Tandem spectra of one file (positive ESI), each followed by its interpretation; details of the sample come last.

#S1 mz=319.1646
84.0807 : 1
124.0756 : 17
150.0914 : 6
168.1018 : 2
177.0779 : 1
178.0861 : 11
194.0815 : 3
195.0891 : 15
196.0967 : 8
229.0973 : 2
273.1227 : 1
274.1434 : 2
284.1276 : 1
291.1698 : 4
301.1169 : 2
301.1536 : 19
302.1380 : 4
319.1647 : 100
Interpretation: The ion is C17H23N2O4+. RT = 10.3 min.
Annotated peaks: 319.1647 precursor; 302.1380 C17H20NO4+ (loss of NH3); 301.1536 C17H21N2O3+ (loss of H2O); 291.1698 C16H23N2O3+ (loss of CO); 284.1276 C17H18NO3+ (loss of H2O + NH3); 274.1434 C16H20NO3+ (loss of CH3NO); 273.1227 C15H17N2O3+ (loss of C2H6O); 229.0973 C13H13N2O2+ (loss of C4H10O2); 196.0967 C10H14NO3+; 195.0891 C10H13NO3+•; 194.0815 C10H12NO3+; 178.0861 C10H12NO2+; 168.1018 C9H14NO2+; 150.0914 C9H12NO+; 124.0756 C7H10NO+; 84.0807 C5H10N+

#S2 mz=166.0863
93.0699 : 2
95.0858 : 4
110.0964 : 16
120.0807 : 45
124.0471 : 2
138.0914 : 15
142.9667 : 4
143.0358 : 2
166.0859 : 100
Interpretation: The ion is C9H12NO2+. RT = 10.3 min.
Annotated peaks: 166.0859 precursor; 138.0914 C8H12NO+ (loss of CO); 120.0807 C8H10N+ (loss of CH2O2); 110.0964 C7H12N+ (loss of C2O2); 95.0858 C7H11+ (loss of C2HNO2); 93.0699 C7H9+ (loss of C2H3NO2)

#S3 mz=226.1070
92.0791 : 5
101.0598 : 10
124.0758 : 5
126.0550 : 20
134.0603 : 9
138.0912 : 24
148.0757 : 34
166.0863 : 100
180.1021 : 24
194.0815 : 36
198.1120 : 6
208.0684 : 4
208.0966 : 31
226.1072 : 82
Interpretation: C11H16NO4+; most likely C11H15NO4 as [M+H]+. No structure assigned. RT = 10.5 min.
Annotated peaks: 226.1072 precursor; 208.0966 C11H14NO3+ (loss of H2O); 198.1120 C10H16NO3+ (loss of CO); 194.0815 C10H12NO3+ (loss of CH4O); 180.1021 C10H14NO2+ (loss of CH2O2); 166.0863 C9H12NO2+ (loss of C2H4O2); 148.0757 C9H10NO+ (loss of C2H6O3); 138.0912 C8H12NO+ (loss of C3H4O3); 134.0603 C8H8NO+ (loss of C3H8O3); 126.0550 C6H8NO2+; 124.0758 C7H10NO+; 101.0598 C5H9O2+

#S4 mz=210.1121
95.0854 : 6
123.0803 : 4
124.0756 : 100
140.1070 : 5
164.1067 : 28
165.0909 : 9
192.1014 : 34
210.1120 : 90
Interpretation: C11H16NO3+; most likely C11H15NO3 as [M+H]+. No structure assigned. RT = 10.6 min.
Annotated peaks: 210.1120 precursor; 192.1014 C11H14NO2+ (loss of H2O); 165.0909 C10H13O2+ (loss of CH3NO); 164.1067 C10H14NO+ (loss of CH2O2); 140.1070 C8H14NO+ (loss of C3H2O2); 124.0756 C7H10NO+ (loss of C4H6O2); 123.0803 C8H11O+ (loss of C3H5NO2); 95.0854 C7H11+

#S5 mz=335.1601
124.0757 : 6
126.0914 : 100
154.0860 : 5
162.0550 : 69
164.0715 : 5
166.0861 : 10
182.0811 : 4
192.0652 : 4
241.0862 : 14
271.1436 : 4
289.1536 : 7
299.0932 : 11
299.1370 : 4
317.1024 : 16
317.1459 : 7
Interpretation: Best ion formula, uncertain: C17H23N2O5+. RT = 10.4 min.
Annotated peaks: 289.1536 C16H21N2O3+ (loss of CH2O2); 271.1436 C16H19N2O2+ (loss of CH2O2 + H2O); 241.0862 C15H13O3+ (loss of C2H10N2O2); 192.0652 C10H10NO3+; 182.0811 C9H12NO3+; 166.0861 C9H12NO2+; 164.0715 C9H10NO2+; 162.0550 C9H8NO2+; 154.0860 C8H12NO2+; 126.0914 C7H12NO+; 124.0757 C7H10NO+

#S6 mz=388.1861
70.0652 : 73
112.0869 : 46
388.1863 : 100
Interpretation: Formula C20H25N3O5 ([M+H]+), rings plus double bonds: 10. No structure assigned. RT = 10.6 min.
Annotated peaks: 388.1863 precursor; 112.0869 C5H10N3+; 70.0652 C4H8N+

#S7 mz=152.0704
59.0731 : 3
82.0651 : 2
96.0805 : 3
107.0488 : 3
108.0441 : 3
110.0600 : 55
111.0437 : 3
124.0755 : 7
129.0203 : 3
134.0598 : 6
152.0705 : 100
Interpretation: The ion is C8H10NO2+. RT = 10.2 min.
Annotated peaks: 152.0705 precursor; 134.0598 C8H8NO+ (loss of H2O); 124.0755 C7H10NO+ (loss of CO); 111.0437 C6H7O2+ (loss of C2H3N); 110.0600 C6H8NO+ (loss of C2H2O); 108.0441 C6H6NO+ (loss of C2H4O); 107.0488 C7H7O+ (loss of CH3NO); 96.0805 C6H10N+ (loss of C2O2); 82.0651 C5H8N+ (loss of C3H2O2)

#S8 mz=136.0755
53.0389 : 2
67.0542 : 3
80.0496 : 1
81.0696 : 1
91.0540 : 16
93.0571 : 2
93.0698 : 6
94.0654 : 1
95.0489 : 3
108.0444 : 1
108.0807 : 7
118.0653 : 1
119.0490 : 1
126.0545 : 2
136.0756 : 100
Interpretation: The ion is C8H10NO+. RT = 10.3 min.
Annotated peaks: 136.0756 precursor; 119.0490 C8H7O+ (loss of NH3); 118.0653 C8H8N+ (loss of H2O); 108.0807 C7H10N+ (loss of CO); 108.0444 C6H6NO+ (loss of C2H4); 95.0489 C6H7O+ (loss of C2H3N); 94.0654 C6H8N+ (loss of C2H2O); 93.0698 C7H9+ (loss of HNCO); 91.0540 C7H7+ (loss of CH3NO); 81.0696 C6H9+ (loss of C2HNO); 80.0496 C5H6N+ (loss of C3H4O); 67.0542 C5H7+ (loss of C3H3NO); 53.0389 C4H5+ (loss of C4H5NO)

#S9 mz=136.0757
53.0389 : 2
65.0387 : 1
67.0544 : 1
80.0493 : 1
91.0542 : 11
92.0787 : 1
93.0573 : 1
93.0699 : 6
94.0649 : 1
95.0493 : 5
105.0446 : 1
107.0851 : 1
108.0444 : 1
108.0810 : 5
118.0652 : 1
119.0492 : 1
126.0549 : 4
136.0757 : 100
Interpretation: The ion is C8H10NO+. RT = 10.5 min.
Annotated peaks: 136.0757 precursor; 119.0492 C8H7O+ (loss of NH3); 118.0652 C8H8N+ (loss of H2O); 108.0810 C7H10N+ (loss of CO); 108.0444 C6H6NO+ (loss of C2H4); 95.0493 C6H7O+ (loss of C2H3N); 94.0649 C6H8N+ (loss of C2H2O); 93.0699 C7H9+ (loss of HNCO); 91.0542 C7H7+ (loss of CH3NO); 80.0493 C5H6N+ (loss of C3H4O); 67.0544 C5H7+ (loss of C3H3NO); 65.0387 C5H5+ (loss of C3H5NO); 53.0389 C4H5+ (loss of C4H5NO)

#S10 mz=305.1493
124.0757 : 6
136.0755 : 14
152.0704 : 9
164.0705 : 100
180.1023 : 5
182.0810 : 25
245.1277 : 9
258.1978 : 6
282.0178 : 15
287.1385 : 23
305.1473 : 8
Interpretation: The ion is C16H21N2O4+. Class: Pyridines and derivatives. RT = 10.2 min.
Annotated peaks: 305.1473 precursor; 287.1385 C16H19N2O3+ (loss of H2O); 245.1277 C14H17N2O2+ (loss of C2H4O2); 182.0810 C9H12NO3+; 180.1023 C10H14NO2+; 164.0705 C9H10NO2+; 152.0704 C8H10NO2+; 136.0755 C8H10NO+; 124.0757 C7H10NO+

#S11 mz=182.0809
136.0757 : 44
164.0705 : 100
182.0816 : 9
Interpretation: The ion is C9H12NO3+. RT = 10.6 min.
Annotated peaks: 182.0816 precursor; 164.0705 C9H10NO2+ (loss of H2O); 136.0757 C8H10NO+ (loss of CH2O2)

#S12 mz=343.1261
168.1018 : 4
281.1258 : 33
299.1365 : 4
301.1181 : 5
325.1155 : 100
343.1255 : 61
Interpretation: The ion is C16H20N2NaO5+. Another ion of the same compound would help confirm this. RT = 10.6 min.
Annotated peaks: 343.1255 precursor; 325.1155 C16H18N2NaO4+ (loss of H2O); 301.1181 C16H17N2O4+ (loss of H3NaO); 299.1365 C15H20N2NaO3+ (loss of CO2); 281.1258 C15H18N2NaO2+ (loss of CH2O3); 168.1018 C9H14NO2+

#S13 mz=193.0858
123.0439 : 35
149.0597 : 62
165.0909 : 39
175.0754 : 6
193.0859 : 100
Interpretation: The ion is C11H13O3+. RT = 10.2 min.
Annotated peaks: 193.0859 precursor; 175.0754 C11H11O2+ (loss of H2O); 165.0909 C10H13O2+ (loss of CO); 149.0597 C9H9O2+ (loss of C2H4O); 123.0439 C7H7O2+ (loss of C4H6O)

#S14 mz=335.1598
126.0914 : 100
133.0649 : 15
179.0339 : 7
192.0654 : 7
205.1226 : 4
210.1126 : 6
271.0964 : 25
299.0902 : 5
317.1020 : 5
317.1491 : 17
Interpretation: C17H23N2O5+; most likely C17H22N2O5 as [M+H]+. No structure assigned. RT = 10.5 min.
Annotated peaks: 317.1491 C17H21N2O4+ (loss of H2O); 271.0964 C16H15O4+ (loss of CH8N2O); 210.1126 C11H16NO3+; 205.1226 C13H17O2+; 192.0654 C10H10NO3+; 179.0339 C9H7O4+; 133.0649 C9H9O+; 126.0914 C7H12NO+

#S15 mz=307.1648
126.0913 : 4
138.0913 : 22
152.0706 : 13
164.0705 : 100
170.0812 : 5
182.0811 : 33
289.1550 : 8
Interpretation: The ion is C16H23N2O4+. RT = 10.4 min.
Annotated peaks: 289.1550 C16H21N2O3+ (loss of H2O); 182.0811 C9H12NO3+; 170.0812 C8H12NO3+; 164.0705 C9H10NO2+; 152.0706 C8H10NO2+; 138.0913 C8H12NO+; 126.0913 C7H12NO+

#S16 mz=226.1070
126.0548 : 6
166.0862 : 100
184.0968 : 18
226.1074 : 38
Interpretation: The ion is C11H16NO4+. RT = 10.3 min.
Annotated peaks: 226.1074 precursor; 184.0968 C9H14NO3+ (loss of C2H2O); 166.0862 C9H12NO2+ (loss of C2H4O2); 126.0548 C6H8NO2+

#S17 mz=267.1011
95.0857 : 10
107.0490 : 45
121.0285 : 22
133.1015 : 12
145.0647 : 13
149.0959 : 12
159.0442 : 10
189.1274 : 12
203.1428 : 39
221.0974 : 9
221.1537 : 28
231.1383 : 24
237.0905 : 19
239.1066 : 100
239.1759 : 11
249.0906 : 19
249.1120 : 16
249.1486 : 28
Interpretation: The ion is C17H15O3+. RT = 10.5 min.
Annotated peaks: 249.0906 C17H13O2+ (loss of H2O); 239.1066 C16H15O2+ (loss of CO); 237.0905 C16H13O2+ (loss of CH2O); 159.0442 C10H7O2+; 145.0647 C10H9O+; 121.0285 C7H5O2+; 107.0490 C7H7O+

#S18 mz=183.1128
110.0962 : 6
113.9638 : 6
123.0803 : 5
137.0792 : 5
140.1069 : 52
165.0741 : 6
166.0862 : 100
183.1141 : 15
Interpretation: C9H15N2O2+; most likely C9H14N2O2 as [M+H]+. No structure assigned. RT = 10.3 min.
Annotated peaks: 183.1141 precursor; 166.0862 C9H12NO2+ (loss of NH3); 140.1069 C8H14NO+ (loss of HNCO); 123.0803 C8H11O+ (loss of CH4N2O); 110.0962 C7H12N+ (loss of C2H3NO2)

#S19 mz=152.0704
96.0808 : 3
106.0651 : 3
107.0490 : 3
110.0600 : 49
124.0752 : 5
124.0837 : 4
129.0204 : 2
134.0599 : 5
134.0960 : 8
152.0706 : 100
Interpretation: The ion is C8H10NO2+. RT = 10.5 min.
Annotated peaks: 152.0706 precursor; 134.0599 C8H8NO+ (loss of H2O); 124.0752 C7H10NO+ (loss of CO); 110.0600 C6H8NO+ (loss of C2H2O); 107.0490 C7H7O+ (loss of CH3NO); 106.0651 C7H8N+ (loss of CH2O2); 96.0808 C6H10N+ (loss of C2O2)

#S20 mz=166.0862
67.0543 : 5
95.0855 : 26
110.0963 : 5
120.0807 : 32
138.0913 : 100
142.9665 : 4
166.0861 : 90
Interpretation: The ion is C9H12NO2+. RT = 10.6 min.
Annotated peaks: 166.0861 precursor; 138.0913 C8H12NO+ (loss of CO); 120.0807 C8H10N+ (loss of CH2O2); 110.0963 C7H12N+ (loss of C2O2); 95.0855 C7H11+ (loss of C2HNO2); 67.0543 C5H7+ (loss of C4H5NO2)

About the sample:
Sample origin: Homo sapiens
This injection: treatment: omnivore diet; extract: wet; method: LC-MS/MS positive, data-dependent MS2 setting IE1; material: stool
Data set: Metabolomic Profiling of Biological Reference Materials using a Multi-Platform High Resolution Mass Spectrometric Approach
Keywords: Metabolomics, Biofluid
